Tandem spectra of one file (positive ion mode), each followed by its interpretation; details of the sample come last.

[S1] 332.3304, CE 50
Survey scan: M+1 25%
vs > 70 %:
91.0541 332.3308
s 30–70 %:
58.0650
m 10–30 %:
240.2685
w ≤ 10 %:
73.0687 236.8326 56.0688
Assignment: Ion formula C23H42N+; adduct and structure open. Likely class: Benzene and substituted derivatives. Elutes at 14.2 min.
Peak formulas, by exact mass: 332.3308 C23H42N+ precursor | 240.2685 C16H34N+ (C7H8 lost) | 91.0541 C7H7+ | 58.0650 C3H8N+

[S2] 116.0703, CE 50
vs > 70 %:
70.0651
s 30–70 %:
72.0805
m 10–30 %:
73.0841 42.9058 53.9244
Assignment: C5H9NO2, seen as [M+H]+; assigned to Proline, O=C(O)C1CCCN1. Likely class: Carboxylic acids and derivatives. Elutes at 14.3 min.
Structure candidates for C5H9NO2 [M+H]+, most likely first: Proline, O=C(O)C1CCCN1 (92%) | none of these (8%)
Peak formulas, by exact mass: 72.0805 C4H10N+ (CO2 lost) | 70.0651 C4H8N+ pyrrolinium (proline/pyrrolidine immonium)

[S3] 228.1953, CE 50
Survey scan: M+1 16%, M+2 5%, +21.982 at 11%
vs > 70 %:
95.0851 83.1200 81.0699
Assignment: Ion formula C13H26NO2+; adduct and structure open. Elutes at 14.2 min.
Peak formulas, by exact mass: 95.0851 C7H11+ (C6H15NO2 lost) | 81.0699 C6H9+ (C7H17NO2 lost)

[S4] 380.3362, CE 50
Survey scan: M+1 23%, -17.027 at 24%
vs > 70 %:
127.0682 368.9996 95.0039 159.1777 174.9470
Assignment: Unknown. Elutes at 14.3 min.

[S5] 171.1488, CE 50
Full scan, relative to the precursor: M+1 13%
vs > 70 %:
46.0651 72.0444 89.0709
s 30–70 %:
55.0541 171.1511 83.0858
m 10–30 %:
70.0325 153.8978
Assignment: C9H18N2O, seen as [M+H]+; assigned to 3-Cyclohexyl-1,1-dimethylurea, CN(C)C(=O)NC1CCCCC1. Elutes at 14.3 min.
Structure candidates for C9H18N2O [M+H]+, most likely first: 3-Cyclohexyl-1,1-dimethylurea, CN(C)C(=O)NC1CCCCC1 (92%) | none of these (8%)
Peak formulas, by exact mass: 89.0709 C3H9N2O+ (C6H10 lost) | 83.0858 C6H11+ (piece *C1CCCCC1) | 72.0444 C3H6NO+ (C6H13N lost) | 55.0541 C4H7+ (C5H12N2O lost) | 46.0651 C2H8N+ (C7H11NO lost)

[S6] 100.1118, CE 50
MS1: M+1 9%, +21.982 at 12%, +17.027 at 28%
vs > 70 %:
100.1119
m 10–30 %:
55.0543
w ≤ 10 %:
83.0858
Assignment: Ion formula C6H14N+; adduct and structure open. Elutes at 14.2 min.
Peak formulas, by exact mass: 100.1119 C6H14N+ precursor | 83.0858 C6H11+ (NH3 lost) | 55.0543 C4H7+ (C2H7N lost)

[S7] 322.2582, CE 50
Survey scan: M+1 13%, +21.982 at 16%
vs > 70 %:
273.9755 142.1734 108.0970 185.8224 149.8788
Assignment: Not annotated. Elutes at 14.2 min.

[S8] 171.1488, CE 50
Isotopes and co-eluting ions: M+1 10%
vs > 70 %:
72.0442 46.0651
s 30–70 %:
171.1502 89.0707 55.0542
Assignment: Ion C9H19N2O+, likely [M+H]+ of C9H18N2O; structure open. Likely class: Organic carbonic acids and derivatives. Elutes at 14.2 min.
Structure candidates for C9H18N2O [M+H]+, most likely first: 3-Cyclohexyl-1,1-dimethylurea, CN(C)C(=O)NC1CCCCC1 (31%) | none of these (69%)
Peak formulas, by exact mass: 171.1502 C9H19N2O+ precursor | 89.0707 C3H9N2O+ (C6H10 lost) | 72.0442 C3H6NO+ (C6H13N lost) | 55.0542 C4H7+ (C5H12N2O lost) | 46.0651 C2H8N+ (C7H11NO lost)

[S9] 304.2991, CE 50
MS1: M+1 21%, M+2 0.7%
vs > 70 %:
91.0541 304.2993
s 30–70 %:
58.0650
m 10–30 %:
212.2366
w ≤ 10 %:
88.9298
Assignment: Benzododecinium, CCCCCCCCCCCC[N+](C)(C)Cc1ccccc1 or a close isomer (C21H38N, [M]+). Likely class: Benzene and substituted derivatives. Elutes at 14.2 min.
Structure candidates for C21H38N [M]+, most likely first: Benzododecinium, CCCCCCCCCCCC[N+](C)(C)Cc1ccccc1 (97%) | none of these (3%)
Peak formulas, by exact mass: 304.2993 C21H38N+ precursor | 212.2366 C14H30N+ (C7H8 lost) | 91.0541 C7H7+ | 58.0650 C3H8N+

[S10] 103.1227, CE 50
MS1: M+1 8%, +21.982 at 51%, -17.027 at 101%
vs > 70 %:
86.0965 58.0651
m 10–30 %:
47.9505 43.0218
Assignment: Ion C5H15N2+, likely [M+H]+ of C5H14N2; structure open. Likely class: Organonitrogen compounds. Elutes at 14.2 min.
Structure candidates for C5H14N2 [M+H]+, most likely first: Dimethylaminopropylamine, CN(C)CCCN (16%) | N'-ethylpropane-1,3-diamine, CCNCCCN (5%) | none of these (79%)
Peak formulas, by exact mass: 86.0965 C5H12N+ (NH3 lost) | 58.0651 C3H8N+ (C2H7N lost)

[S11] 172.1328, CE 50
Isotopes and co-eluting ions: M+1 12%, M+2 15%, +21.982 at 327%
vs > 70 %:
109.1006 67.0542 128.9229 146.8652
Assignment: Ion formula C9H18NO2+; adduct and structure open. Elutes at 14.3 min.
Peak formulas, by exact mass: 109.1006 C8H13+ (CH5NO2 lost) | 67.0542 C5H7+ (C4H11NO2 lost)

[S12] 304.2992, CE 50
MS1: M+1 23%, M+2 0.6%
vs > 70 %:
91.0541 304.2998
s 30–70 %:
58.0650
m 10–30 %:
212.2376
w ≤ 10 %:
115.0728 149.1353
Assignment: Ion formula C21H38N+; adduct and structure open. Likely class: Benzene and substituted derivatives. Elutes at 14.3 min.
Peak formulas, by exact mass: 304.2998 C21H38N+ precursor | 212.2376 C14H30N+ (C7H8 lost) | 91.0541 C7H7+ | 58.0650 C3H8N+

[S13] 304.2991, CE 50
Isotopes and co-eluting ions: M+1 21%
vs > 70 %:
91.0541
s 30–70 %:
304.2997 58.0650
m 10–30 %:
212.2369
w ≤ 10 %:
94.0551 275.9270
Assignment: Benzododecinium, CCCCCCCCCCCC[N+](C)(C)Cc1ccccc1 or a close isomer (C21H38N, [M]+). Elutes at 14.2 min.
Structure candidates for C21H38N [M]+, most likely first: Benzododecinium, CCCCCCCCCCCC[N+](C)(C)Cc1ccccc1 (97%) | none of these (3%)
Peak formulas, by exact mass: 304.2997 C21H38N+ precursor | 212.2369 C14H30N+ (C7H8 lost) | 91.0541 C7H7+ | 58.0650 C3H8N+

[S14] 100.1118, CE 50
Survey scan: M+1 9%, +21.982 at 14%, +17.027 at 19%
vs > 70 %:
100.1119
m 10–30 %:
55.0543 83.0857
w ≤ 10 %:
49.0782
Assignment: Ion formula C6H14N+; adduct and structure open. Elutes at 14.3 min.
Peak formulas, by exact mass: 100.1119 C6H14N+ precursor | 83.0857 C6H11+ (NH3 lost) | 55.0543 C4H7+ (C2H7N lost)

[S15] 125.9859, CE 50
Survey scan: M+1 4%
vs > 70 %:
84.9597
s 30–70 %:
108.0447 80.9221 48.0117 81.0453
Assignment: Unknown. Elutes at 14.3 min.

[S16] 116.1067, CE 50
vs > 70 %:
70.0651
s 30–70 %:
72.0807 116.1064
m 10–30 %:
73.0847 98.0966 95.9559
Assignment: Ion formula C6H14NO+; adduct and structure open. Elutes at 14.4 min.
Peak formulas, by exact mass: 116.1064 C6H14NO+ precursor | 98.0966 C6H12N+ (H2O lost) | 72.0807 C4H10N+ (C2H4O lost) | 70.0651 C4H8N+ (C2H6O lost)

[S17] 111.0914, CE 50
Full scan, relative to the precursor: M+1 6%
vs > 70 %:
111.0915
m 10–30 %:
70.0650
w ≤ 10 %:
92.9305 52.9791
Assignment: Ion formula C6H11N2+; adduct and structure open. Elutes at 14.3 min.
Peak formulas, by exact mass: 111.0915 C6H11N2+ precursor | 70.0650 C4H8N+ (C2H3N lost)

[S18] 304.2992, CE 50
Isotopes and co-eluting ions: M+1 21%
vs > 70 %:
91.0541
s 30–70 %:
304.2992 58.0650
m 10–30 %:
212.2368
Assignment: Benzododecinium, CCCCCCCCCCCC[N+](C)(C)Cc1ccccc1 or a close isomer (C21H38N, [M]+). Likely class: Benzene and substituted derivatives. Elutes at 14.4 min.
Structure candidates for C21H38N [M]+, most likely first: Benzododecinium, CCCCCCCCCCCC[N+](C)(C)Cc1ccccc1 (97%) | none of these (3%)
Peak formulas, by exact mass: 304.2992 C21H38N+ precursor | 212.2368 C14H30N+ (C7H8 lost) | 91.0541 C7H7+ | 58.0650 C3H8N+

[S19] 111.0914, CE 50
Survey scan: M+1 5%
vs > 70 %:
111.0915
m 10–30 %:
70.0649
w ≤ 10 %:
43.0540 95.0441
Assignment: Ion formula C6H11N2+; adduct and structure open. Elutes at 14.2 min.
Peak formulas, by exact mass: 111.0915 C6H11N2+ precursor | 70.0649 C4H8N+ (C2H3N lost) | 43.0540 C3H7+ (C3H4N2 lost)

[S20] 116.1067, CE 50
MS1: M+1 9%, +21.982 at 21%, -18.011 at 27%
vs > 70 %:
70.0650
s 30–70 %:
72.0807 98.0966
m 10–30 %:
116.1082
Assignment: Ion formula C6H14NO+; adduct and structure open. Elutes at 14.3 min.
Peak formulas, by exact mass: 116.1082 C6H14NO+ precursor | 98.0966 C6H12N+ (H2O lost) | 72.0807 C4H10N+ (C2H4O lost) | 70.0650 C4H8N+ (C2H6O lost)

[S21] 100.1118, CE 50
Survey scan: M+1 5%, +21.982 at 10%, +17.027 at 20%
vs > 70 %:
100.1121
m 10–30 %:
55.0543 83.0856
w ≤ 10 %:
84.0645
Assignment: Ion formula C6H14N+; adduct and structure open. Elutes at 14.4 min.
Peak formulas, by exact mass: 100.1121 C6H14N+ precursor | 83.0856 C6H11+ (NH3 lost) | 55.0543 C4H7+ (C2H7N lost)

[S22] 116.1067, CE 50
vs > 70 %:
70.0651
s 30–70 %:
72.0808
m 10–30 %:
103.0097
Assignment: Ion formula C6H14NO+; adduct and structure open. Elutes at 14.2 min.
Peak formulas, by exact mass: 72.0808 C4H10N+ (C2H4O lost) | 70.0651 C4H8N+ (C2H6O lost)

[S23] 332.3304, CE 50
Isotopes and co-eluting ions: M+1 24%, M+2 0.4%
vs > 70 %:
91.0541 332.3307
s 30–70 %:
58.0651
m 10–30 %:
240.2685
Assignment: Ion formula C23H42N+; adduct and structure open. Likely class: Benzene and substituted derivatives. Elutes at 14.3 min.
Peak formulas, by exact mass: 332.3307 C23H42N+ precursor | 240.2685 C16H34N+ (C7H8 lost) | 91.0541 C7H7+ | 58.0651 C3H8N+

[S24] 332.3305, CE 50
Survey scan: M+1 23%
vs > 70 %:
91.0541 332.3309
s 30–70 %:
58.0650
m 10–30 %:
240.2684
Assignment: Benzyl-dimethyl-tetradecylammonium, CCCCCCCCCCCCCC[N+](C)(C)Cc1ccccc1 or a close isomer (C23H42N, [M]+). Likely class: Benzene and substituted derivatives. Elutes at 14.4 min.
Structure candidates for C23H42N [M]+, most likely first: Benzyl-dimethyl-tetradecylammonium, CCCCCCCCCCCCCC[N+](C)(C)Cc1ccccc1 (97%) | none of these (3%)
Peak formulas, by exact mass: 332.3309 C23H42N+ precursor | 240.2684 C16H34N+ (C7H8 lost) | 91.0541 C7H7+ | 58.0650 C3H8N+

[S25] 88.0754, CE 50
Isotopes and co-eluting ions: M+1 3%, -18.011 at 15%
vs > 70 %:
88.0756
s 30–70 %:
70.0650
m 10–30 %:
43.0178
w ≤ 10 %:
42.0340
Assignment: Ion C4H10NO+, likely [M+H]+ of C4H9NO; structure open. Elutes at 14.3 min.
Structure candidates for C4H9NO [M+H]+, most likely first: Dimethylacetamide, CC(=O)N(C)C (19%) | N-ethylacetamide, CCNC(C)=O (6%) | 2-(1-Aziridinyl)ethanol, OCCN1CC1 (4%) | none of these (71%)
Peak formulas, by exact mass: 88.0756 C4H10NO+ precursor | 70.0650 C4H8N+ (H2O lost) | 43.0178 C2H3O+ (C2H7N lost) | 42.0340 C2H4N+ (C2H6O lost)

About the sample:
MS platform: Thermo Orbitrap Exploris 240
Sample: run type: blank
Dataset: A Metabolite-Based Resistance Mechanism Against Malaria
